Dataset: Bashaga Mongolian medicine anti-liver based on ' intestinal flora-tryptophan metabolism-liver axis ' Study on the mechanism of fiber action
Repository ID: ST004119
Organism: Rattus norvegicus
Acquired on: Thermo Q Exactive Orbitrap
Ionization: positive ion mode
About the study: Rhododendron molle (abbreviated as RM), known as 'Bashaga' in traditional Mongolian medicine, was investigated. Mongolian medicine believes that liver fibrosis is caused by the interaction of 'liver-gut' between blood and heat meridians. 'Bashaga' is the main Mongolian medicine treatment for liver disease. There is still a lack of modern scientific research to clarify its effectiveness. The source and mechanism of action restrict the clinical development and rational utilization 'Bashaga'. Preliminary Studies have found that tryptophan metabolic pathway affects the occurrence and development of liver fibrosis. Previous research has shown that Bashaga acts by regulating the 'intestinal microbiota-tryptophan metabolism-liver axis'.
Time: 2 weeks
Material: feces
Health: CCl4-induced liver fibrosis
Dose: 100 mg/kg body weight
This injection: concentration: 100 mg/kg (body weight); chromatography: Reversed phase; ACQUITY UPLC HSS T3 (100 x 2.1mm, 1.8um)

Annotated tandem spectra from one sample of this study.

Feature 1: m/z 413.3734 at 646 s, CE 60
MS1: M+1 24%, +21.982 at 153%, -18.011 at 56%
[55.0550=2; 57.0706=12 C4H9+; 67.0550=8 C5H7+; 69.0706=64 C5H9+; 71.0862=3; 81.0706=2; 86.0973=11 C5H12N+; 91.0547=3; 95.0859=3; 104.1074=100 C5H14NO+; 114.0916=48 C6H12NO+; 157.1333=27 C8H17N2O+; 377.3529=3; 395.3618=43]
Interpretation: Tentative composition C24H49N2O3+. This ion alone may not settle the call. Estimated probability 0.86.

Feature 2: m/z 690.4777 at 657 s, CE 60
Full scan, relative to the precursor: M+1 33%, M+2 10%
[57.0707=76 C4H9+; 59.0500=18 C3H7O+; 71.0862=29 C5H11+; 85.1017=15 C6H13+; 87.0446=50 C4H7O2+; 89.0602=22 C4H9O2+; 91.0548=38 C7H7+; 95.0498=12 C6H7O+; 103.0394=100 C4H7O3+; 117.0701=12 C9H9+; 121.0647=21 C8H9O+; 131.0703=10 C6H11O3+; 289.2535=6 C20H33O+; 333.2784=11]
Interpretation: C36H68NO11+; most likely C36H64O11 as [M+NH4]+. No structure assigned. Likely class: Phenol ethers. Estimated probability 0.92.
Ranked candidates for C36H64O11 [M+NH4]+: CCCCCCCCCCCCc1ccc(OCCOCCOCCOCCOCCOCCOCCOCCOCC(=O)O)cc1 (in silico) 22%; none of these 78%

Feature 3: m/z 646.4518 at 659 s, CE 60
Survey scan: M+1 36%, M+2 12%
[57.0707=68 C4H9+; 59.0500=15 C3H7O+; 71.0863=24 C5H11+; 85.1017=14 C6H13+; 87.0446=48 C4H7O2+; 89.0602=21; 91.0546=37 C7H7+; 95.0498=7 C6H7O+; 103.0394=100 C4H7O3+; 105.0703=7 C8H9+; 121.0650=21 C8H9O+; 133.0857=6; 289.2528=18; 333.2793=7 C22H37O2+]
Interpretation: C34H64NO10+; most likely C34H60O10 as [M+NH4]+. No structure assigned. Estimated probability 0.93.
Ranked candidates for C34H60O10 [M+NH4]+: CCCCCCCCCCCCc1ccc(OCCOCCOCCOCCOCCOCCOCCOCC(=O)O)cc1 (in silico) 20%; none of these 80%

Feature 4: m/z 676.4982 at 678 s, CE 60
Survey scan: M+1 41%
[57.0707=100 C4H9+; 71.0863=45 C5H11+; 85.1018=10 C6H13+; 87.0448=19 C4H7O2+; 89.0602=94; 91.0547=66 C7H7+; 93.0704=20 C7H9+; 95.0496=22 C6H7O+; 105.0704=11 C8H9+; 121.0649=29 C8H9O+; 133.0856=44; 147.0808=8 C10H11O+; 289.2523=27; 333.2775=23]
Interpretation: C36H70NO10+; most likely C36H66O10 as [M+NH4]+. No structure assigned. Likely class: Phenol ethers. Estimated probability 0.93.
Ranked candidates for C36H66O10 [M+NH4]+: CCCCCCCCCCCCc1ccc(OCCOCCOCCOCCOCCOCCOCCOCCOCCO)cc1 47%; CCCCCCCCCCc1ccc(OCCCCOCCOCCOCCOCCOCCOCCOCCOCCO)cc1 (in silico) 3%; none of these 50%

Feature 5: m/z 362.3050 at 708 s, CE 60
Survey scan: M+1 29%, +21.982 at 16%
[55.0551=14 C4H7+; 67.0550=4 C5H7+; 70.0660=6 C4H8N+; 72.0815=100 C4H10N+; 81.0705=5 C6H9+; 93.0704=3; 95.0495=3; 98.0605=11 C5H8NO+; 107.9670=6; 109.0651=4 C7H9O+; 126.0917=5 C7H12NO+; 264.2320=9; 291.2318=4; 362.3049=9 precursor]
Interpretation: The ion is C23H40NO2+. Likely class: Pyrrolidines. Estimated probability 0.98.

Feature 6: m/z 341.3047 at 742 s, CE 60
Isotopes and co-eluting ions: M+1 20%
[57.0342=25 C3H5O+; 57.0707=100 C4H9+; 59.0499=16 C3H7O+; 71.0862=29 C5H11+; 83.0864=17 C6H11+; 165.0779=19; 165.8705=14; 173.0667=16; 179.0810=18; 220.1965=14; 338.7524=18]
Interpretation: The ion is C21H41O3+. Estimated probability 0.96.

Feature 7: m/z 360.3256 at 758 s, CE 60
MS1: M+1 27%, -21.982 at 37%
[57.0707=8 C4H9+; 71.0863=3; 79.0549=17 C6H7+; 95.0496=7 C6H7O+; 103.0547=9 C8H7+; 105.0703=100 C8H9+; 107.9672=3; 122.0966=21 C8H12N+; 360.3250=10 precursor]
Interpretation: C24H42NO+; most likely C24H41NO as [M+H]+. No structure assigned. Likely class: Fatty Acyls. Estimated probability 0.95.
Ranked candidates for C24H41NO [M+H]+: C16 0 N-Acyl 2-phenylethylamine, CCCCCCCCCCCCCCCC(=O)NCCc1ccccc1 30%; none of these 70%

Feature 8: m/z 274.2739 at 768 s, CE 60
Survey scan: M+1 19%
[55.0552=5 C4H7+; 57.0707=31 C4H9+; 70.0660=39 C4H8N+; 73.0292=20 C3H5O2+; 88.0762=25 C4H10NO+; 94.8575=5; 98.0087=4; 102.0917=5 C5H12NO+; 106.0865=4 C4H12NO2+; 107.9674=21; 218.9896=4; 274.2737=100 precursor]
Interpretation: The ion is C16H36NO2+. Estimated probability 0.99.
Ranked candidates: Lauryldiethanolamine, CCCCCCCCCCCCN(CCO)CCO as [M+H]+ 16%; 2-[2-ethyldecyl(2-hydroxyethyl)amino]ethanol, CCCCCCCCC(CC)CN(CCO)CCO as [M+H]+ 5%; Palmitic acid, CCCCCCCCCCCCCCCC(=O)O as [M+NH4]+ 4%; none of these 75%
